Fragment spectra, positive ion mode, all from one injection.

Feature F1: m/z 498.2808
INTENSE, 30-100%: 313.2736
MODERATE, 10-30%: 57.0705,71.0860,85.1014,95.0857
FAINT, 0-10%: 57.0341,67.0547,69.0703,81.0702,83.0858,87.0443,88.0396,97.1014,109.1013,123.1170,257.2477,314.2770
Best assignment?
Fragments: 313.2736 C19H37O3+, 95.0857 C7H11+, 87.0443 C4H7O2+, 85.1014 C6H13+, 71.0860 C5H11+, 57.0705 C4H9+. Composition C22H45NO9P+; not identified further. Likely class: Glycerophospholipids. (p = 1.00). Elutes at 300 s.

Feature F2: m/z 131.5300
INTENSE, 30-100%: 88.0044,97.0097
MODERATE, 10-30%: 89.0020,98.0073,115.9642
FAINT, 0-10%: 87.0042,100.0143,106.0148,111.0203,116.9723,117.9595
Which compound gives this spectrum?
Not annotated. Elutes at 357 s.

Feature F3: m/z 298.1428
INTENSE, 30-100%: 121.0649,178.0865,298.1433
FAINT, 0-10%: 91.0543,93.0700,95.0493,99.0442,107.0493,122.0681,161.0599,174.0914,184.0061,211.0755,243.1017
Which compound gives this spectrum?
Composition C18H20NO3+; not identified further. (p = 0.99). Elutes at 148 s.

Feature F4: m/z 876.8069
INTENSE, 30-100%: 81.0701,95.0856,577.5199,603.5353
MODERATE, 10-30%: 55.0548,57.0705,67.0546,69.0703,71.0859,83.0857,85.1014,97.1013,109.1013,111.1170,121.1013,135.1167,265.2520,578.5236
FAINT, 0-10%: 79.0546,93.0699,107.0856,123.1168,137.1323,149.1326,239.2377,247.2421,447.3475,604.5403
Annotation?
Fragment formulas: 603.5353 C39H71O4+, 577.5199 C37H69O4+. Ion formula probably C55H106NO6+. Elutes at 424 s.

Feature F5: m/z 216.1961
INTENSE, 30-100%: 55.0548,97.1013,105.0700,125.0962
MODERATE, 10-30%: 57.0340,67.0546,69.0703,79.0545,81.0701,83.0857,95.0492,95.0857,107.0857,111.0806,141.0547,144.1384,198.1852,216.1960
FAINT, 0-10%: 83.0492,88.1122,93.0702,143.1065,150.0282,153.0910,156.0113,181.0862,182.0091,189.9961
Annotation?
Composition C12H26NO2+; not identified further. (p = 0.99). Elutes at 138 s.

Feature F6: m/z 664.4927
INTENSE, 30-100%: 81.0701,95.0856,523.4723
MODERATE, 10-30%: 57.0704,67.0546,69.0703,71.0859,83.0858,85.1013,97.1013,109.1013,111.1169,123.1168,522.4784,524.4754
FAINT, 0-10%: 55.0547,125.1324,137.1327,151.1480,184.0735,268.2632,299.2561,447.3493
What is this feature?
Composition C35H71NO8P+; not identified further. Likely class: Glycerophospholipids. (p = 1.00). Elutes at 461 s.

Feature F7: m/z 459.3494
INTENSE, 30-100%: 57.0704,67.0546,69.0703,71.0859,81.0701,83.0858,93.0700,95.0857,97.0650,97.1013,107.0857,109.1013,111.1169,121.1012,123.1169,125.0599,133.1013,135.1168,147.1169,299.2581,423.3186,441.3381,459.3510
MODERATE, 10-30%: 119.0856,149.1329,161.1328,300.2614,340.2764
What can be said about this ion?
Level 4: C29H46O4 | [M+H]+. Elutes at 328 s.

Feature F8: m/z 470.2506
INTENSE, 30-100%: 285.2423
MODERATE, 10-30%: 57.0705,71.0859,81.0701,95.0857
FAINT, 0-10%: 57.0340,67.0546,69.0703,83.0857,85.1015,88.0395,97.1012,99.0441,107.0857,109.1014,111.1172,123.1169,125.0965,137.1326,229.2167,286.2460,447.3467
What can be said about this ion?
Composition C20H41NO9P+; not identified further. Likely class: Glycerophospholipids. (p = 1.00). Elutes at 277 s.

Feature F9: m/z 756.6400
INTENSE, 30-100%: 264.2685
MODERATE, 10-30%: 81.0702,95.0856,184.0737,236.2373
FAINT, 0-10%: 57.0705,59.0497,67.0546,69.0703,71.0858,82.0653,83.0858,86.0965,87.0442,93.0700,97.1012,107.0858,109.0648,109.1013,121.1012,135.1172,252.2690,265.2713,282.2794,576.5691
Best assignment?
C44H86NO8+; most likely C44H85NO8 as [M+H]+. No structure assigned. Likely class: Sphingolipids. (p = 0.93). Elutes at 380 s.

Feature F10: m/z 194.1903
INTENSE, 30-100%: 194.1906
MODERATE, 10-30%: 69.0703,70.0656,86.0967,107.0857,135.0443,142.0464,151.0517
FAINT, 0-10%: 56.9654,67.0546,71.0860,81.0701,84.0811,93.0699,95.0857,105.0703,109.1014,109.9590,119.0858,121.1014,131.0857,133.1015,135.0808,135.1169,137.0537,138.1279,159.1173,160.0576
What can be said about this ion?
Composition C13H24N+; not identified further. (p = 0.98). Elutes at 201 s.

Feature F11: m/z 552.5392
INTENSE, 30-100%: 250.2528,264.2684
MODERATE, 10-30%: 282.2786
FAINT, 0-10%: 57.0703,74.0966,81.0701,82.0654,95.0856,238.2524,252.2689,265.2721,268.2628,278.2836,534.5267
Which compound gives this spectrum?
C35H70NO3+; most likely C35H69NO3 as [M+H]+. No structure assigned. Likely class: Sphingolipids. (p = 0.91). Elutes at 378 s.

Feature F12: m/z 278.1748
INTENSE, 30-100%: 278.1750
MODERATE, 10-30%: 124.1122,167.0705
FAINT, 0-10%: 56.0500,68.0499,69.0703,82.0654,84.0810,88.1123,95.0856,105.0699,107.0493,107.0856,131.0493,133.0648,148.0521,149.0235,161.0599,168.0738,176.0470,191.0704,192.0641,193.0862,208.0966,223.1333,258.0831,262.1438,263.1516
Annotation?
Main product ions: 167.0705 C9H11O3+, 124.1122 C8H14N+. Composition C16H24NO3+; not identified further. (p = 0.99). Elutes at 175 s.

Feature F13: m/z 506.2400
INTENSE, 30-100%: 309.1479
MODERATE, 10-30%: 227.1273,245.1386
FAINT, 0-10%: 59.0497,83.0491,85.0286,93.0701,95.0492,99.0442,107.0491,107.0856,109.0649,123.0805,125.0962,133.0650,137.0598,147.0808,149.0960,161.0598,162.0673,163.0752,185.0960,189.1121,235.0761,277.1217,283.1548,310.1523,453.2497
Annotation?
Fragments: 309.1479 C20H21O3+, 245.1386 C12H21O5+, 227.1273 C12H19O4+, 137.0598 C8H9O2+. C26H36NO9+; most likely C26H32O9 as [M+NH4]+. No structure assigned. (p = 0.94). Elutes at 216 s.

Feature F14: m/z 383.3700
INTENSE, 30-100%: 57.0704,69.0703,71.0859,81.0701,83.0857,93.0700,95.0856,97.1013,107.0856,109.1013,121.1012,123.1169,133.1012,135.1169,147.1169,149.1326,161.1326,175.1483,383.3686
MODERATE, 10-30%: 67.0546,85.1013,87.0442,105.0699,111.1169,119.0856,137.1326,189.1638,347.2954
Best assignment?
Composition C28H47+; not identified further. Likely class: Steroids and steroid derivatives. (p = 1.00). Elutes at 339 s.
Possible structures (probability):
Campesterol, CC(C)C(C)CCC(C)C1CCC2C3CC=C4CC(O)CCC4(C)C3CCC12C as [M+H-H2O]+: 0.26
6alpha-hydroxycampestanol, CC(C)C(C)CCC(C)C1CCC2C3CC(O)C4CC(O)CCC4(C)C3CCC12C as [M+H-2H2O]+: 0.04
other: 0.70

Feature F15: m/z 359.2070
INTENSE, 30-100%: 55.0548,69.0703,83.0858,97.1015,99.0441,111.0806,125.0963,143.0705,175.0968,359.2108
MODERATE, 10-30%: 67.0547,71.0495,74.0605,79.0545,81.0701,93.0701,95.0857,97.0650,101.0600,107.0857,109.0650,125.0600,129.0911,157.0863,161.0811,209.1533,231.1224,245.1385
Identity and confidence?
Ion formula probably C18H31O7+. (p = 0.57). Elutes at 198 s.

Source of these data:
Sample origin: Homo sapiens
Acquired on: Q Exactive
Run details: material: vagina; method: C18 positive ESI, Q Exactive; clinical group: healthy; extract: ethanol-water (9:1)
Study: Amerindians UrbanizationGradient
